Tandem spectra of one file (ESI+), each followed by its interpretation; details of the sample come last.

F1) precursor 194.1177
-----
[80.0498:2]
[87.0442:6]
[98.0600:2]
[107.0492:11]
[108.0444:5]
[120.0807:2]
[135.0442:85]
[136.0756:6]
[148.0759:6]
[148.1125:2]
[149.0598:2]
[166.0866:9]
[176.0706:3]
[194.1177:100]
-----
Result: Ion C11H16NO2+, likely [M+H]+ of C11H15NO2; structure open. Estimated probability 0.84. RT = 817 s.
Chance of each structure for C11H15NO2 [M+H]+: 2-phenyl-2-(propylamino)acetic acid, CCCNC(C(=O)O)c1ccccc1 7%; 2-phenyl-2-(trimethylazaniumyl)acetate, C[N+](C)(C)C(C(=O)[O-])c1ccccc1 7%; none of these 86%
Annotated peaks: m/z 194.1177 precursor; m/z 166.0866 C9H12NO2+; m/z 148.0759 C9H10NO+; m/z 136.0756 C8H10NO+; m/z 135.0442 C8H7O2+; m/z 108.0444 C6H6NO+; m/z 107.0492 C7H7O+; m/z 87.0442 C4H7O2+

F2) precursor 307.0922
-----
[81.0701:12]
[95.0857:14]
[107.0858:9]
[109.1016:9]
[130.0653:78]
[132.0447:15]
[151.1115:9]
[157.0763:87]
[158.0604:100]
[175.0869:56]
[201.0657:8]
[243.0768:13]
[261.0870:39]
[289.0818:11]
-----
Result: Ion C14H15N2O6+, likely [M+H]+ of C14H14N2O6; structure open. Estimated probability 0.95. RT = 817 s.
Annotated peaks: m/z 289.0818 C14H13N2O5+; m/z 261.0870 C13H13N2O4+; m/z 243.0768 C13H11N2O3+; m/z 201.0657 C11H9N2O2+; m/z 175.0869 C10H11N2O+; m/z 158.0604 C10H8NO+; m/z 157.0763 C10H9N2+; m/z 132.0447 C8H6NO+; m/z 130.0653 C9H8N+; m/z 107.0858 C8H11+; m/z 95.0857 C7H11+; m/z 81.0701 C6H9+

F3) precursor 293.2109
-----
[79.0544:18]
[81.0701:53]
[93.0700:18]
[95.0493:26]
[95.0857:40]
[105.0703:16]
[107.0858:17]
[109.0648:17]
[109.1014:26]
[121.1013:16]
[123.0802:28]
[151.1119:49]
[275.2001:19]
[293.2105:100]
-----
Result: Ion formula C18H29O3+; adduct and structure open. Estimated probability 1.00. RT = 821 s.
Annotated peaks: m/z 293.2105 precursor; m/z 275.2001 C18H27O2+; m/z 151.1119 C10H15O+; m/z 123.0802 C8H11O+; m/z 121.1013 C9H13+; m/z 109.1014 C8H13+; m/z 109.0648 C7H9O+; m/z 107.0858 C8H11+; m/z 105.0703 C8H9+; m/z 95.0857 C7H11+; m/z 95.0493 C6H7O+; m/z 93.0700 C7H9+; m/z 81.0701 C6H9+; m/z 79.0544 C6H7+

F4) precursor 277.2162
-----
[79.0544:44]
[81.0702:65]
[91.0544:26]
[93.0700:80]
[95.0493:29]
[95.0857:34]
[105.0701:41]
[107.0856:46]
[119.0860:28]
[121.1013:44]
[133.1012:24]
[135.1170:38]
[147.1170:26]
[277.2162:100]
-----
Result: Ion formula C18H29O2+; adduct and structure open. Estimated probability 1.00. RT = 826 s.
Annotated peaks: m/z 277.2162 precursor; m/z 147.1170 C11H15+; m/z 135.1170 C10H15+; m/z 133.1012 C10H13+; m/z 121.1013 C9H13+; m/z 119.0860 C9H11+; m/z 107.0856 C8H11+; m/z 105.0701 C8H9+; m/z 95.0857 C7H11+; m/z 95.0493 C6H7O+; m/z 93.0700 C7H9+; m/z 91.0544 C7H7+; m/z 81.0702 C6H9+; m/z 79.0544 C6H7+

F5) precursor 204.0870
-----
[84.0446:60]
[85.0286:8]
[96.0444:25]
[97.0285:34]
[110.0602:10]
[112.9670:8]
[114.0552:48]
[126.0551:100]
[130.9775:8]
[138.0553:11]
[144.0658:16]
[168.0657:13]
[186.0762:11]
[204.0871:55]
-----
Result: Ion formula C8H14NO5+; adduct and structure open. Class: Organooxygen compounds. Estimated probability 1.00. RT = 826 s.
Annotated peaks: m/z 204.0871 precursor; m/z 186.0762 C8H12NO4+; m/z 168.0657 C8H10NO3+; m/z 144.0658 C6H10NO3+; m/z 138.0553 C7H8NO2+; m/z 126.0551 C6H8NO2+; m/z 114.0552 C5H8NO2+; m/z 110.0602 C6H8NO+; m/z 97.0285 C5H5O2+; m/z 96.0444 C5H6NO+; m/z 85.0286 C4H5O2+; m/z 84.0446 C4H6NO+

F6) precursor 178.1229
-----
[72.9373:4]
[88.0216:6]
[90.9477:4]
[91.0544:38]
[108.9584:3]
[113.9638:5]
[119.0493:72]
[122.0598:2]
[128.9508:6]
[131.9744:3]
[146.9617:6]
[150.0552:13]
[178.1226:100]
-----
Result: Ion formula C11H16NO+; adduct and structure open. Estimated probability 1.00. RT = 828 s.
Chance of each structure for C11H16NO [M]+: [(E)-2-(4-hydroxyphenyl)ethenyl]-trimethylazanium, C[N+](C)(C)C=Cc1ccc(O)cc1 12%; trimethyl(phenacyl)azanium, C[N+](C)(C)CC(=O)c1ccccc1 10%; trimethyl-(4-methylbenzoyl)azanium, Cc1ccc(C(=O)[N+](C)(C)C)cc1 6%; (2-formylphenyl)methyl-trimethylazanium, C[N+](C)(C)Cc1ccccc1C=O 5%; none of these 67%
Annotated peaks: m/z 178.1226 precursor; m/z 119.0493 C8H7O+; m/z 91.0544 C7H7+

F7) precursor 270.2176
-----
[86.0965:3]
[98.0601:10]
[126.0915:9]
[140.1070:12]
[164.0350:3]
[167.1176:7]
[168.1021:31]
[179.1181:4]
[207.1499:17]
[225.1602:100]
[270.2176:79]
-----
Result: Ion C14H28N3O2+, likely [M+H]+ of C14H27N3O2; structure open. Estimated probability 0.90. RT = 829 s.
Annotated peaks: m/z 270.2176 precursor; m/z 225.1602 C12H21N2O2+; m/z 207.1499 C12H19N2O+; m/z 168.1021 C9H14NO2+; m/z 167.1176 C9H15N2O+; m/z 140.1070 C8H14NO+; m/z 126.0915 C7H12NO+; m/z 98.0601 C5H8NO+

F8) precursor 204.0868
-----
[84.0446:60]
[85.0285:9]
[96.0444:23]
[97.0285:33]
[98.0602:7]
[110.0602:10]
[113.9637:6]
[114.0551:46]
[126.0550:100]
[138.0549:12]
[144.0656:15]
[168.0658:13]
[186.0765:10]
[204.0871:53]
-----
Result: Ion formula C8H14NO5+; adduct and structure open. Class: Organooxygen compounds. Estimated probability 1.00. RT = 836 s.
Annotated peaks: m/z 204.0871 precursor; m/z 186.0765 C8H12NO4+; m/z 168.0658 C8H10NO3+; m/z 144.0656 C6H10NO3+; m/z 138.0549 C7H8NO2+; m/z 126.0550 C6H8NO2+; m/z 114.0551 C5H8NO2+; m/z 110.0602 C6H8NO+; m/z 98.0602 C5H8NO+; m/z 97.0285 C5H5O2+; m/z 96.0444 C5H6NO+; m/z 85.0285 C4H5O2+; m/z 84.0446 C4H6NO+

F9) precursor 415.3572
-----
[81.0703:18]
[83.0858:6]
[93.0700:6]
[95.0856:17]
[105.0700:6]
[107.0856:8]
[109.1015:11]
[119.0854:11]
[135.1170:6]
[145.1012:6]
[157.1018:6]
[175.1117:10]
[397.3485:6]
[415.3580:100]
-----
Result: Ion C28H47O2+, likely [M+H]+ of C28H46O2; structure open. Class: Steroids and steroid derivatives. Estimated probability 0.82. RT = 845 s.
Chance of each structure for C28H46O2 [M+H]+: 7-Ketocampesterol, CC(C)C(C)CCC(C)C1CCC2C3C(=O)C=C4CC(O)CCC4(C)C3CCC12C 12%; CC(C)C(C)CCC(C)C1CCC2C3C(C=O)=C4CC(O)CCC4(C)C3CCC12C 10%; 5a-Campestan-3,6-dion, CC(C)C(C)CCC(C)C1CCC2C3CC(=O)C4CC(=O)CCC4(C)C3CCC12C 4%; CCC(CCCC1CCC2C3C(=O)C=C4CC(O)CCC4(C)C3CCC12C)C(C)C 4%; CC(CCCC(C)(C)C)C1CCC2C3C(=O)C=C4CC(O)CCC4(C)C3CCC12C 3%; none of these 67%
Annotated peaks: m/z 415.3580 precursor; m/z 397.3485 C28H45O+; m/z 175.1117 C12H15O+; m/z 157.1018 C12H13+; m/z 145.1012 C11H13+; m/z 135.1170 C10H15+; m/z 119.0854 C9H11+; m/z 109.1015 C8H13+; m/z 107.0856 C8H11+; m/z 105.0700 C8H9+; m/z 95.0856 C7H11+; m/z 93.0700 C7H9+; m/z 83.0858 C6H11+; m/z 81.0703 C6H9+

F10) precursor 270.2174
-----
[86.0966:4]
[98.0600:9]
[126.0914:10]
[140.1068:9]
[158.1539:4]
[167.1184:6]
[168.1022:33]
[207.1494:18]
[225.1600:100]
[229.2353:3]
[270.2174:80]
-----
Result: Ion C14H28N3O2+, likely [M+H]+ of C14H27N3O2; structure open. Estimated probability 0.90. RT = 848 s.
Annotated peaks: m/z 270.2174 precursor; m/z 225.1600 C12H21N2O2+; m/z 207.1494 C12H19N2O+; m/z 168.1022 C9H14NO2+; m/z 167.1184 C9H15N2O+; m/z 140.1068 C8H14NO+; m/z 126.0914 C7H12NO+; m/z 98.0600 C5H8NO+

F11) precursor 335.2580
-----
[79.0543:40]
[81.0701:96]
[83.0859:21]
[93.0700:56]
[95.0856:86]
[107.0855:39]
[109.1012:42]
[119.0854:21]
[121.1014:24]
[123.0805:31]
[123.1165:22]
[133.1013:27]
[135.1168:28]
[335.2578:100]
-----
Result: Ion formula C21H35O3+; adduct and structure open. Estimated probability 1.00. RT = 849 s.
Annotated peaks: m/z 335.2578 precursor; m/z 135.1168 C10H15+; m/z 133.1013 C10H13+; m/z 123.1165 C9H15+; m/z 123.0805 C8H11O+; m/z 121.1014 C9H13+; m/z 119.0854 C9H11+; m/z 109.1012 C8H13+; m/z 107.0855 C8H11+; m/z 95.0856 C7H11+; m/z 93.0700 C7H9+; m/z 83.0859 C6H11+; m/z 81.0701 C6H9+; m/z 79.0543 C6H7+

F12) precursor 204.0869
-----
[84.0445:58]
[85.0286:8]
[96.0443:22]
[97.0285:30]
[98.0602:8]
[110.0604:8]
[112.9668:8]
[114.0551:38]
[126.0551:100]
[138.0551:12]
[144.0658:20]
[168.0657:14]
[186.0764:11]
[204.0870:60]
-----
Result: Ion formula C8H14NO5+; adduct and structure open. Class: Organooxygen compounds. Estimated probability 1.00. RT = 850 s.
Annotated peaks: m/z 204.0870 precursor; m/z 186.0764 C8H12NO4+; m/z 168.0657 C8H10NO3+; m/z 144.0658 C6H10NO3+; m/z 138.0551 C7H8NO2+; m/z 126.0551 C6H8NO2+; m/z 114.0551 C5H8NO2+; m/z 110.0604 C6H8NO+; m/z 98.0602 C5H8NO+; m/z 97.0285 C5H5O2+; m/z 96.0443 C5H6NO+; m/z 85.0286 C4H5O2+; m/z 84.0445 C4H6NO+

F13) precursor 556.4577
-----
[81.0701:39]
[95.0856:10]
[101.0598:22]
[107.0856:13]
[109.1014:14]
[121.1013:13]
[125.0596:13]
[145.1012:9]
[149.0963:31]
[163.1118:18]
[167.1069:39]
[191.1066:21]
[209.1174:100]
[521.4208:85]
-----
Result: Ion C32H62NO6+, likely [M+NH4]+ of C32H58O6; structure open. Estimated probability 0.81. RT = 852 s.
Annotated peaks: m/z 521.4208 C32H57O5+; m/z 209.1174 C12H17O3+; m/z 191.1066 C12H15O2+; m/z 167.1069 C10H15O2+; m/z 163.1118 C11H15O+; m/z 149.0963 C10H13O+; m/z 145.1012 C11H13+; m/z 125.0596 C7H9O2+; m/z 121.1013 C9H13+; m/z 109.1014 C8H13+; m/z 107.0856 C8H11+; m/z 101.0598 C5H9O2+; m/z 95.0856 C7H11+; m/z 81.0701 C6H9+

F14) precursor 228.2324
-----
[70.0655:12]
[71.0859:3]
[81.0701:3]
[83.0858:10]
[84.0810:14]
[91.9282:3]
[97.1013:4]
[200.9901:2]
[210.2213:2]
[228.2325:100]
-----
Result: Ion C14H30NO+, likely [M+H]+ of C14H29NO; structure open. Estimated probability 0.95. RT = 855 s.
Chance of each structure for C14H29NO [M+H]+: N-tetradecylidenehydroxylamine, CCCCCCCCCCCCCC=NO 15%; none of these 85%
Annotated peaks: m/z 228.2325 precursor; m/z 210.2213 C14H28N+; m/z 97.1013 C7H13+; m/z 84.0810 C5H10N+; m/z 83.0858 C6H11+; m/z 81.0701 C6H9+; m/z 71.0859 C5H11+; m/z 70.0655 C4H8N+

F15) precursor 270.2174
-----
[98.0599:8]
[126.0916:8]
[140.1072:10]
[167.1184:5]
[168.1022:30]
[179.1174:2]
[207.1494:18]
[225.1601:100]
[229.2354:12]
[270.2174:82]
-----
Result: Ion C14H28N3O2+, likely [M+H]+ of C14H27N3O2; structure open. Estimated probability 0.90. RT = 857 s.
Annotated peaks: m/z 270.2174 precursor; m/z 225.1601 C12H21N2O2+; m/z 207.1494 C12H19N2O+; m/z 168.1022 C9H14NO2+; m/z 167.1184 C9H15N2O+; m/z 140.1072 C8H14NO+; m/z 126.0916 C7H12NO+; m/z 98.0599 C5H8NO+

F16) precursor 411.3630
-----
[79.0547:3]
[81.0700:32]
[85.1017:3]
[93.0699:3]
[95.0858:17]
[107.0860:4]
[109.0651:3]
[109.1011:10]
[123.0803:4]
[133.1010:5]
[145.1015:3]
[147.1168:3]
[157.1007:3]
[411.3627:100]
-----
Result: Tentative composition C29H47O+. Estimated probability 0.64. RT = 858 s.
Annotated peaks: m/z 411.3627 precursor; m/z 157.1007 C12H13+; m/z 147.1168 C11H15+; m/z 145.1015 C11H13+; m/z 133.1010 C10H13+; m/z 123.0803 C8H11O+; m/z 109.1011 C8H13+; m/z 109.0651 C7H9O+; m/z 107.0860 C8H11+; m/z 95.0858 C7H11+; m/z 93.0699 C7H9+; m/z 85.1017 C6H13+; m/z 81.0700 C6H9+; m/z 79.0547 C6H7+

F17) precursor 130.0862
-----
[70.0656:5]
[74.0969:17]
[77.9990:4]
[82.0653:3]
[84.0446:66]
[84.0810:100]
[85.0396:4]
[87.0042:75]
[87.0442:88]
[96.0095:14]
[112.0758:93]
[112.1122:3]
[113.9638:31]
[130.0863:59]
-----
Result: Ion C6H12NO2+, likely [M+H]+ of C6H11NO2; structure open. Estimated probability 0.86. RT = 861 s.
Annotated peaks: m/z 130.0863 precursor; m/z 112.0758 C6H10NO+; m/z 87.0442 C4H7O2+; m/z 84.0810 C5H10N+; m/z 84.0446 C4H6NO+; m/z 74.0969 C4H12N+; m/z 70.0656 C4H8N+

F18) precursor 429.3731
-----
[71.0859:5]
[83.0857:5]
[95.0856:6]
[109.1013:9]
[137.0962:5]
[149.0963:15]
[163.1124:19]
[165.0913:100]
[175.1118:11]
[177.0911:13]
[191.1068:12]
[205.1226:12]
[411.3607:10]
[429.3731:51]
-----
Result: Ion formula C29H49O2+; adduct and structure open. Class: Prenol lipids. Estimated probability 0.98. RT = 862 s.
Annotated peaks: m/z 429.3731 precursor; m/z 411.3607 C29H47O+; m/z 205.1226 C13H17O2+; m/z 191.1068 C12H15O2+; m/z 177.0911 C11H13O2+; m/z 175.1118 C12H15O+; m/z 165.0913 C10H13O2+; m/z 163.1124 C11H15O+; m/z 149.0963 C10H13O+; m/z 137.0962 C9H13O+; m/z 109.1013 C8H13+; m/z 95.0856 C7H11+; m/z 83.0857 C6H11+; m/z 71.0859 C5H11+

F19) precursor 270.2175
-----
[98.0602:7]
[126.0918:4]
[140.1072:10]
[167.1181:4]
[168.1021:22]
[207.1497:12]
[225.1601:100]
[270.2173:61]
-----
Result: Ion C14H28N3O2+, likely [M+H]+ of C14H27N3O2; structure open. Estimated probability 0.90. RT = 867 s.
Annotated peaks: m/z 270.2173 precursor; m/z 225.1601 C12H21N2O2+; m/z 207.1497 C12H19N2O+; m/z 168.1021 C9H14NO2+; m/z 140.1072 C8H14NO+; m/z 98.0602 C5H8NO+

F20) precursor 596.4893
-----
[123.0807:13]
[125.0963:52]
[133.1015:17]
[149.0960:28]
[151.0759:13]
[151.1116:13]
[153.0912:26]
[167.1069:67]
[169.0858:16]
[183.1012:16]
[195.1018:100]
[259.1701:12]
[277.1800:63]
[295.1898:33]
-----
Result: Ion C35H66NO6+, likely [M+NH4]+ of C35H62O6; structure open. Estimated probability 0.93. RT = 869 s.
Annotated peaks: m/z 295.1898 C17H27O4+; m/z 277.1800 C17H25O3+; m/z 259.1701 C17H23O2+; m/z 195.1018 C11H15O3+; m/z 183.1012 C10H15O3+; m/z 169.0858 C9H13O3+; m/z 167.1069 C10H15O2+; m/z 153.0912 C9H13O2+; m/z 151.1116 C10H15O+; m/z 151.0759 C9H11O2+; m/z 149.0960 C10H13O+; m/z 133.1015 C10H13+; m/z 125.0963 C8H13O+; m/z 123.0807 C8H11O+

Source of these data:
Species: Solanum lycopersicum
Instrument: Q Exactive
Material: Endocarp
Extract: methanol-water (1:1)
Method: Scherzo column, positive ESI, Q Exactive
Data set: Tomato Endophyte Positive Mode
Tags: Tomato, Endophyte
